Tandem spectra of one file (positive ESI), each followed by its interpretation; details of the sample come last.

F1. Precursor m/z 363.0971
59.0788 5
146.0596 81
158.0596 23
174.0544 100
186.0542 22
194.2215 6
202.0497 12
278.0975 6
Ion C20H15N2O5+, likely [M+H]+ of C20H14N2O5; structure open. Retention time: 16.6 min.
Annotated peaks: 202.0497: C11H8NO3+ (C9H7NO2 lost) | 186.0542: C11H8NO2+ (C9H7NO3 lost) | 174.0544: C10H8NO2+ (C10H7NO3 lost) | 158.0596: C10H8NO+ | 146.0596: C9H8NO+

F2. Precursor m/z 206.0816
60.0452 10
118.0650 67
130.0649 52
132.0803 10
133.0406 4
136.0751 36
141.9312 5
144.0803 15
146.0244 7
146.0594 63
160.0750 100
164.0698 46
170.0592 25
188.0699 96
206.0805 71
C11H11NO3, seen as [M+H]+. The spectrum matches Indolelactic acid, O=C(O)C(O)Cc1c[nH]c2ccccc12 (MSI level 2). Retention time: 16.5 min.
Annotated peaks: 206.0805: precursor | 188.0699: C11H10NO2+ (H2O lost) | 170.0592: C11H8NO+ (2 H2O lost) | 160.0750: C10H10NO+ (CH2O2 lost) | 146.0594: C9H8NO+ (C2H4O2 lost) | 144.0803: C10H10N+ (CH2O3 lost) | 132.0803: C9H10N+ (*Cc1c[nH]c2ccccc12) | 130.0649: C9H8N+ indolylmethyl (quinolinium) | 118.0650: C8H8N+ (*c1c[nH]c2ccccc12)

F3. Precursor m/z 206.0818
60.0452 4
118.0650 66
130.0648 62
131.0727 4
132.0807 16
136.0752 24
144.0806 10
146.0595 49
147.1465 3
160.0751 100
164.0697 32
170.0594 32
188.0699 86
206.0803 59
Indolelactic acid, C11H11NO3, [M+H]+, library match (level 2). SMILES c1cccc2[nH]cc(CC(O)C(=O)O)c12. Retention time: 16.5 min.
Annotated peaks: 206.0803: precursor | 188.0699: C11H10NO2+ (H2O lost) | 170.0594: C11H8NO+ (2 H2O lost) | 160.0751: C10H10NO+ (CH2O2 lost) | 146.0595: C9H8NO+ (C2H4O2 lost) | 144.0806: C10H10N+ (CH2O3 lost) | 132.0807: C9H10N+ (*Cc1c[nH]c2ccccc12) | 130.0648: C9H8N+ indolylmethyl (quinolinium) | 118.0650: C8H8N+ (*c1c[nH]c2ccccc12)

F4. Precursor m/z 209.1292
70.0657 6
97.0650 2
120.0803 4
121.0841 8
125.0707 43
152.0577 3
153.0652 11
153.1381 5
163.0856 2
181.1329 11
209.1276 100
Ion formula C11H17N2O2+; adduct and structure open. Retention time: 16.4 min.
Annotated peaks: 209.1276: precursor | 181.1329: C10H17N2O+ (CO lost) | 163.0856: C9H11N2O+ (C2H6O lost) | 153.1381: C9H17N2+ (C2O2 lost) | 153.0652: C7H9N2O2+ (C4H8 lost) | 125.0707: C6H9N2O+ (C5H8O lost) | 120.0803: C8H10N+ (C3H7NO2 lost) | 97.0650: C6H9O+ (C5H8N2O lost) | 70.0657: C4H8N+ (C7H9NO2 lost)

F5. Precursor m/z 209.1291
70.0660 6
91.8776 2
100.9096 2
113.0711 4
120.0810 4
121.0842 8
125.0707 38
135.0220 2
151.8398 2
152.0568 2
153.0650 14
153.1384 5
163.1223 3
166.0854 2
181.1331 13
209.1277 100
Ion formula C11H17N2O2+; adduct and structure open. Retention time: 16.4 min.
Annotated peaks: 209.1277: precursor | 181.1331: C10H17N2O+ (CO lost) | 166.0854: C9H12NO2+ (C2H5N lost) | 163.1223: C10H15N2+ (CH2O2 lost) | 153.1384: C9H17N2+ (C2O2 lost) | 153.0650: C7H9N2O2+ (C4H8 lost) | 125.0707: C6H9N2O+ (C5H8O lost) | 120.0810: C8H10N+ (C3H7NO2 lost) | 113.0711: C5H9N2O+ (C6H8O lost) | 70.0660: C4H8N+ (C7H9NO2 lost)

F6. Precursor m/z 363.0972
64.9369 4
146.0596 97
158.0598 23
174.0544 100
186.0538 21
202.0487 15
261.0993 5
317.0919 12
Ion C20H15N2O5+, likely [M+H]+ of C20H14N2O5; structure open. Retention time: 16.5 min.
Annotated peaks: 317.0919: C19H13N2O3+ (CH2O2 lost) | 202.0487: C11H8NO3+ (C9H7NO2 lost) | 186.0538: C11H8NO2+ (C9H7NO3 lost) | 174.0544: C10H8NO2+ (C10H7NO3 lost) | 158.0598: C10H8NO+ | 146.0596: C9H8NO+

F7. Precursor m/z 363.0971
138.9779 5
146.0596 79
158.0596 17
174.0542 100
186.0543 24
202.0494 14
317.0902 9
Ion C20H15N2O5+, likely [M+H]+ of C20H14N2O5; structure open. Retention time: 16.4 min.
Annotated peaks: 317.0902: C19H13N2O3+ (CH2O2 lost) | 202.0494: C11H8NO3+ (C9H7NO2 lost) | 186.0543: C11H8NO2+ (C9H7NO3 lost) | 174.0542: C10H8NO2+ (C10H7NO3 lost) | 158.0596: C10H8NO+ | 146.0596: C9H8NO+

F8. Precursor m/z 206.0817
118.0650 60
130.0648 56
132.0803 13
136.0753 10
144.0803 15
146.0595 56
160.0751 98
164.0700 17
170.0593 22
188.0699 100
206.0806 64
C11H11NO3, seen as [M+H]+. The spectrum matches Indolelactic acid, O=C(O)C(O)Cc1c[nH]c2ccccc12 (MSI level 2). Retention time: 16.4 min.
Annotated peaks: 206.0806: precursor | 188.0699: C11H10NO2+ (H2O lost) | 170.0593: C11H8NO+ (2 H2O lost) | 160.0751: C10H10NO+ (CH2O2 lost) | 146.0595: C9H8NO+ (C2H4O2 lost) | 144.0803: C10H10N+ (CH2O3 lost) | 132.0803: C9H10N+ (*Cc1c[nH]c2ccccc12) | 130.0648: C9H8N+ indolylmethyl (quinolinium) | 118.0650: C8H8N+ (*c1c[nH]c2ccccc12)

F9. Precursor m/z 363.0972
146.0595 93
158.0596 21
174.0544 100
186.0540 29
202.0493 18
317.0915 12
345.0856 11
Ion C20H15N2O5+, likely [M+H]+ of C20H14N2O5; structure open. Retention time: 16.5 min.
Annotated peaks: 345.0856: C20H13N2O4+ (H2O lost) | 317.0915: C19H13N2O3+ (CH2O2 lost) | 202.0493: C11H8NO3+ (C9H7NO2 lost) | 186.0540: C11H8NO2+ (C9H7NO3 lost) | 174.0544: C10H8NO2+ (C10H7NO3 lost) | 158.0596: C10H8NO+ | 146.0595: C9H8NO+

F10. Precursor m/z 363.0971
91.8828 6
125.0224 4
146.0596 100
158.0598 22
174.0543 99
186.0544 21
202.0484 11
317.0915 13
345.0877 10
Ion C20H15N2O5+, likely [M+H]+ of C20H14N2O5; structure open. Retention time: 16.4 min.
Annotated peaks: 345.0877: C20H13N2O4+ (H2O lost) | 317.0915: C19H13N2O3+ (CH2O2 lost) | 202.0484: C11H8NO3+ (C9H7NO2 lost) | 186.0544: C11H8NO2+ (C9H7NO3 lost) | 174.0543: C10H8NO2+ (C10H7NO3 lost) | 158.0598: C10H8NO+ | 146.0596: C9H8NO+ | 125.0224: C6H5O3+

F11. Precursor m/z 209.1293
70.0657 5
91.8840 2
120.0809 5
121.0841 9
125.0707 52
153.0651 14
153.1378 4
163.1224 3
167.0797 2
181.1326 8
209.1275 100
Ion formula C11H17N2O2+; adduct and structure open. Retention time: 16.6 min.
Annotated peaks: 209.1275: precursor | 181.1326: C10H17N2O+ (CO lost) | 163.1224: C10H15N2+ (CH2O2 lost) | 153.1378: C9H17N2+ (C2O2 lost) | 153.0651: C7H9N2O2+ (C4H8 lost) | 125.0707: C6H9N2O+ (C5H8O lost) | 120.0809: C8H10N+ (C3H7NO2 lost) | 70.0657: C4H8N+ (C7H9NO2 lost)

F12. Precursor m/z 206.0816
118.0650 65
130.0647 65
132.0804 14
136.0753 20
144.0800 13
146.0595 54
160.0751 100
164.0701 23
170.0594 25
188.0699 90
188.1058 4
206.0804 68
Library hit: Indolelactic acid; C11H11NO3; [M+H]+; O=C(O)C(O)Cc1c[nH]c2ccccc12. Retention time: 16.4 min.
Annotated peaks: 206.0804: precursor | 188.0699: C11H10NO2+ (H2O lost) | 170.0594: C11H8NO+ (2 H2O lost) | 160.0751: C10H10NO+ (CH2O2 lost) | 146.0595: C9H8NO+ (C2H4O2 lost) | 144.0800: C10H10N+ (CH2O3 lost) | 132.0804: C9H10N+ (*Cc1c[nH]c2ccccc12) | 130.0647: C9H8N+ indolylmethyl (quinolinium) | 118.0650: C8H8N+ (*c1c[nH]c2ccccc12)

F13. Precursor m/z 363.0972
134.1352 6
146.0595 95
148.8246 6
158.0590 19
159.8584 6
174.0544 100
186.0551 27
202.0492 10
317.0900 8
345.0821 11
Ion C20H15N2O5+, likely [M+H]+ of C20H14N2O5; structure open. Retention time: 16.6 min.
Annotated peaks: 317.0900: C19H13N2O3+ (CH2O2 lost) | 202.0492: C11H8NO3+ (C9H7NO2 lost) | 186.0551: C11H8NO2+ (C9H7NO3 lost) | 174.0544: C10H8NO2+ (C10H7NO3 lost) | 158.0590: C10H8NO+ | 146.0595: C9H8NO+

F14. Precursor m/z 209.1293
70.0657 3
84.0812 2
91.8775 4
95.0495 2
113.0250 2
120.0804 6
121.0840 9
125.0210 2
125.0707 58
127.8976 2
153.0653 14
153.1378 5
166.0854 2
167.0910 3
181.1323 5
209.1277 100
Ion formula C11H17N2O2+; adduct and structure open. Retention time: 16.5 min.
Annotated peaks: 209.1277: precursor | 181.1323: C10H17N2O+ (CO lost) | 166.0854: C9H12NO2+ (C2H5N lost) | 153.1378: C9H17N2+ (C2O2 lost) | 153.0653: C7H9N2O2+ (C4H8 lost) | 125.0707: C6H9N2O+ (C5H8O lost) | 120.0804: C8H10N+ (C3H7NO2 lost) | 70.0657: C4H8N+ (C7H9NO2 lost)

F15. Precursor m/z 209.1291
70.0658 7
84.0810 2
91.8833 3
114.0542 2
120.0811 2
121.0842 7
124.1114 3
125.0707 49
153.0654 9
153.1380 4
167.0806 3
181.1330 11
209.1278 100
Ion formula C11H17N2O2+; adduct and structure open. Retention time: 16.4 min.
Annotated peaks: 209.1278: precursor | 181.1330: C10H17N2O+ (CO lost) | 167.0806: C8H11N2O2+ (C3H6 lost) | 153.1380: C9H17N2+ (C2O2 lost) | 153.0654: C7H9N2O2+ (C4H8 lost) | 125.0707: C6H9N2O+ (C5H8O lost) | 124.1114: C8H14N+ (C3H3NO2 lost) | 120.0811: C8H10N+ (C3H7NO2 lost) | 84.0810: C5H10N+ (C6H7NO2 lost) | 70.0658: C4H8N+ (C7H9NO2 lost)

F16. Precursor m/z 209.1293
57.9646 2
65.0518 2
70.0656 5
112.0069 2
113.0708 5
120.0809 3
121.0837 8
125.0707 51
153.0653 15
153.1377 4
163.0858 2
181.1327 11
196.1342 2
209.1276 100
Ion formula C11H17N2O2+; adduct and structure open. Retention time: 16.5 min.
Annotated peaks: 209.1276: precursor | 181.1327: C10H17N2O+ (CO lost) | 153.1377: C9H17N2+ (C2O2 lost) | 153.0653: C7H9N2O2+ (C4H8 lost) | 125.0707: C6H9N2O+ (C5H8O lost) | 120.0809: C8H10N+ (C3H7NO2 lost) | 113.0708: C5H9N2O+ (C6H8O lost) | 70.0656: C4H8N+ (C7H9NO2 lost)

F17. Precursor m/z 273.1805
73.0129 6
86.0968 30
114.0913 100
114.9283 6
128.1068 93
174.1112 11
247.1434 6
Ion C13H25N2O4+, likely [M+H]+ of C13H24N2O4; structure open. Likely class: Carboxylic acids and derivatives. Retention time: 16.4 min.
Annotated peaks: 174.1112: C8H16NO3+ (C5H9NO lost) | 128.1068: C7H14NO+ (C6H11NO3 lost) | 114.0913: C6H12NO+ (C7H13NO3 lost) | 86.0968: C5H12N+ (C8H13NO4 lost)

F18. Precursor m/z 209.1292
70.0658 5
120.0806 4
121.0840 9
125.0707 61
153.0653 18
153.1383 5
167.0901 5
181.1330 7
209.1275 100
Ion formula C11H17N2O2+; adduct and structure open. Retention time: 16.5 min.
Annotated peaks: 209.1275: precursor | 181.1330: C10H17N2O+ (CO lost) | 153.1383: C9H17N2+ (C2O2 lost) | 153.0653: C7H9N2O2+ (C4H8 lost) | 125.0707: C6H9N2O+ (C5H8O lost) | 120.0806: C8H10N+ (C3H7NO2 lost) | 70.0658: C4H8N+ (C7H9NO2 lost)

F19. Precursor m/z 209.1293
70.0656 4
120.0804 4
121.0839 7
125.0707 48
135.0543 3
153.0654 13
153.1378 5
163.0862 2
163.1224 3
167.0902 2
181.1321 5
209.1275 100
Ion formula C11H17N2O2+; adduct and structure open. Retention time: 16.6 min.
Annotated peaks: 209.1275: precursor | 181.1321: C10H17N2O+ (CO lost) | 163.1224: C10H15N2+ (CH2O2 lost) | 163.0862: C9H11N2O+ (C2H6O lost) | 153.1378: C9H17N2+ (C2O2 lost) | 153.0654: C7H9N2O2+ (C4H8 lost) | 135.0543: C7H7N2O+ (C4H10O lost) | 125.0707: C6H9N2O+ (C5H8O lost) | 120.0804: C8H10N+ (C3H7NO2 lost) | 70.0656: C4H8N+ (C7H9NO2 lost)

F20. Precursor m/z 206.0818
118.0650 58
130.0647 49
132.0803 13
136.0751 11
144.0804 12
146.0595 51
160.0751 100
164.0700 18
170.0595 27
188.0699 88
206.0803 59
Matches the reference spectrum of Indolelactic acid. Formula C11H11NO3, ion [M+H]+, structure O=C(O)C(O)Cc1c[nH]c2ccccc12. Retention time: 16.4 min.
Annotated peaks: 206.0803: precursor | 188.0699: C11H10NO2+ (H2O lost) | 170.0595: C11H8NO+ (2 H2O lost) | 160.0751: C10H10NO+ (CH2O2 lost) | 146.0595: C9H8NO+ (C2H4O2 lost) | 144.0804: C10H10N+ (CH2O3 lost) | 132.0803: C9H10N+ (*Cc1c[nH]c2ccccc12) | 130.0647: C9H8N+ indolylmethyl (quinolinium) | 118.0650: C8H8N+ (*c1c[nH]c2ccccc12)

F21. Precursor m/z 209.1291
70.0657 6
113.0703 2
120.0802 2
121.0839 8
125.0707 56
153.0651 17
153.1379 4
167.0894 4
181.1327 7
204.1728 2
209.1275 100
Ion formula C11H17N2O2+; adduct and structure open. Retention time: 16.5 min.
Annotated peaks: 209.1275: precursor | 181.1327: C10H17N2O+ (CO lost) | 153.1379: C9H17N2+ (C2O2 lost) | 153.0651: C7H9N2O2+ (C4H8 lost) | 125.0707: C6H9N2O+ (C5H8O lost) | 120.0802: C8H10N+ (C3H7NO2 lost) | 70.0657: C4H8N+ (C7H9NO2 lost)

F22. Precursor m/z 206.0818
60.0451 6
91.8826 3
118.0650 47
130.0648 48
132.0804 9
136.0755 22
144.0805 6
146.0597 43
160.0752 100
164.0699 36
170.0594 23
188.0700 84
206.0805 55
Indolelactic acid, C11H11NO3, [M+H]+, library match (level 2). SMILES C(c1c[nH]c2ccccc12)C(O)C(=O)O. Retention time: 16.5 min.
Annotated peaks: 206.0805: precursor | 188.0700: C11H10NO2+ (H2O lost) | 170.0594: C11H8NO+ (2 H2O lost) | 160.0752: C10H10NO+ (CH2O2 lost) | 146.0597: C9H8NO+ (C2H4O2 lost) | 144.0805: C10H10N+ (CH2O3 lost) | 132.0804: C9H10N+ (*Cc1c[nH]c2ccccc12) | 130.0648: C9H8N+ indolylmethyl (quinolinium) | 118.0650: C8H8N+ (*c1c[nH]c2ccccc12)

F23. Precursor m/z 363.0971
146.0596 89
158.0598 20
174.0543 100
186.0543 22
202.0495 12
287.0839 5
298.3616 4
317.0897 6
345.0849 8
Ion C20H15N2O5+, likely [M+H]+ of C20H14N2O5; structure open. Retention time: 16.4 min.
Annotated peaks: 345.0849: C20H13N2O4+ (H2O lost) | 317.0897: C19H13N2O3+ (CH2O2 lost) | 202.0495: C11H8NO3+ (C9H7NO2 lost) | 186.0543: C11H8NO2+ (C9H7NO3 lost) | 174.0543: C10H8NO2+ (C10H7NO3 lost) | 158.0598: C10H8NO+ | 146.0596: C9H8NO+

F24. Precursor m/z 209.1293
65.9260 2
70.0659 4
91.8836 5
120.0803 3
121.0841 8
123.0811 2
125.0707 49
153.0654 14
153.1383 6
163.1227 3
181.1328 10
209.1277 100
Ion formula C11H17N2O2+; adduct and structure open. Retention time: 16.5 min.
Annotated peaks: 209.1277: precursor | 181.1328: C10H17N2O+ (CO lost) | 163.1227: C10H15N2+ (CH2O2 lost) | 153.1383: C9H17N2+ (C2O2 lost) | 153.0654: C7H9N2O2+ (C4H8 lost) | 125.0707: C6H9N2O+ (C5H8O lost) | 123.0811: C8H11O+ (C3H6N2O lost) | 120.0803: C8H10N+ (C3H7NO2 lost) | 70.0659: C4H8N+ (C7H9NO2 lost)

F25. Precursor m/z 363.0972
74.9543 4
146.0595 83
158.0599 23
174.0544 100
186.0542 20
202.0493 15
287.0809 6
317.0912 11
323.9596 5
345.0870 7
Ion C20H15N2O5+, likely [M+H]+ of C20H14N2O5; structure open. Retention time: 16.4 min.
Annotated peaks: 345.0870: C20H13N2O4+ (H2O lost) | 317.0912: C19H13N2O3+ (CH2O2 lost) | 287.0809: C18H11N2O2+ (C2H4O3 lost) | 202.0493: C11H8NO3+ (C9H7NO2 lost) | 186.0542: C11H8NO2+ (C9H7NO3 lost) | 174.0544: C10H8NO2+ (C10H7NO3 lost) | 158.0599: C10H8NO+ | 146.0595: C9H8NO+

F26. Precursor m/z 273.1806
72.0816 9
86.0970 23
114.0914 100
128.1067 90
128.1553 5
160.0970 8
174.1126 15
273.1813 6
Ion C13H25N2O4+, likely [M+H]+ of C13H24N2O4; structure open. Retention time: 16.4 min.
Annotated peaks: 273.1813: precursor | 174.1126: C8H16NO3+ (C5H9NO lost) | 160.0970: C7H14NO3+ (C6H11NO lost) | 128.1067: C7H14NO+ (C6H11NO3 lost) | 114.0914: C6H12NO+ (C7H13NO3 lost) | 86.0970: C5H12N+ (C8H13NO4 lost) | 72.0816: C4H10N+

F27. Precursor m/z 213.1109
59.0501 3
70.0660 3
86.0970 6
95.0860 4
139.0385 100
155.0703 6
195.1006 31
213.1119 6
Ion C11H17O4+, likely [M+H]+ of C11H16O4; structure open. Retention time: 16.4 min.
Annotated peaks: 213.1119: precursor | 195.1006: C11H15O3+ (H2O lost) | 155.0703: C8H11O3+ (C3H6O lost) | 139.0385: C7H7O3+ (C4H10O lost)

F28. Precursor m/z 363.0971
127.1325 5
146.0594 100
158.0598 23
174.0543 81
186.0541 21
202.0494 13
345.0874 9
Ion C20H15N2O5+, likely [M+H]+ of C20H14N2O5; structure open. Retention time: 16.5 min.
Annotated peaks: 345.0874: C20H13N2O4+ (H2O lost) | 202.0494: C11H8NO3+ (C9H7NO2 lost) | 186.0541: C11H8NO2+ (C9H7NO3 lost) | 174.0543: C10H8NO2+ (C10H7NO3 lost) | 158.0598: C10H8NO+ | 146.0594: C9H8NO+

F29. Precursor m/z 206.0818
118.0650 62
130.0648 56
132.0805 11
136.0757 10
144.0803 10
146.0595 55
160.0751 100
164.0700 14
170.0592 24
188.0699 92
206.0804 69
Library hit: Indolelactic acid; C11H11NO3; [M+H]+; O=C(O)C(O)Cc1c[nH]c2ccccc12. Retention time: 16.4 min.
Annotated peaks: 206.0804: precursor | 188.0699: C11H10NO2+ (H2O lost) | 170.0592: C11H8NO+ (2 H2O lost) | 160.0751: C10H10NO+ (CH2O2 lost) | 146.0595: C9H8NO+ (C2H4O2 lost) | 144.0803: C10H10N+ (CH2O3 lost) | 132.0805: C9H10N+ (*Cc1c[nH]c2ccccc12) | 130.0648: C9H8N+ indolylmethyl (quinolinium) | 118.0650: C8H8N+ (*c1c[nH]c2ccccc12)

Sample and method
Species: Streptomyces coelicolor
Mass spectrometer: Diones UltiMate 3000
Preparation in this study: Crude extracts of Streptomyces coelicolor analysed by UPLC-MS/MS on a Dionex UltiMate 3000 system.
Dataset: Streptomyces data August 2019
Repository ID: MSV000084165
